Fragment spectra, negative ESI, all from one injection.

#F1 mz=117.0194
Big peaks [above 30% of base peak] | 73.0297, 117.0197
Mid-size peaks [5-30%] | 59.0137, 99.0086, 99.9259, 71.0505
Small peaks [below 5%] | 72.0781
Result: Ion formula C4H5O4-; adduct and structure open. Confidence 1.00. Retention 8.3 min. Energy setting: 40.
Assigned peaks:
- 117.0197 = C4H5O4- (precursor)
- 99.0086 = C4H3O3-
- 73.0297 = C3H5O2-
- 59.0137 = C2H3O2-

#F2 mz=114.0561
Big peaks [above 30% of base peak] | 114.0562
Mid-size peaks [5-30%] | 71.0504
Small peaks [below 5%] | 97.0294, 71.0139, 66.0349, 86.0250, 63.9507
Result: Ion C5H8NO2-, likely [M-H]- of C5H9NO2; structure open. Confidence 0.96. Retention 8.3 min. Energy setting: 40.
Assigned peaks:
- 114.0562 = C5H8NO2- (precursor)
- 97.0294 = C5H5O2-
- 86.0250 = C3H4NO2-
- 71.0504 = C4H7O-
- 71.0139 = C3H3O2-
- 66.0349 = C4H4N-
Ranked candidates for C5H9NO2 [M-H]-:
- Allylglycine, C=CCC(N)C(=O)O: 0.13
- 3-aminocyclobutane-1-carboxylic acid, NC1CC(C(=O)O)C1: 0.09
- Proline, O=C(O)C1CCCN1: 0.05
- 4-methylazetidine-2-carboxylic acid, CC1CC(C(=O)O)N1: 0.04
- 2-amino-1-methylcyclopropane-1-carboxylic acid, CC1(C(=O)O)CC1N: 0.03
- not listed: 0.66

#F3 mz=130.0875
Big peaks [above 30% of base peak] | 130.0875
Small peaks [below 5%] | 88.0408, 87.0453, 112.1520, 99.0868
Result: Ion formula C6H12NO2-; adduct and structure open. Confidence 0.99. Retention 8.3 min. Energy setting: 40.
Assigned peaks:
- 130.0875 = C6H12NO2- (precursor)
- 88.0408 = C3H6NO2-
- 87.0453 = C4H7O2-

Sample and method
Organism: Mus musculus
Mass spectrometer: Thermo Q Exactive Plus Orbitrap
Run details: genotype: ApoE knockout; treatment: untreated; material: bone marrow-derived macrophages; chromatography: HILIC; XBridge Amide (100 x 4.6mm, 3.5um)
Study: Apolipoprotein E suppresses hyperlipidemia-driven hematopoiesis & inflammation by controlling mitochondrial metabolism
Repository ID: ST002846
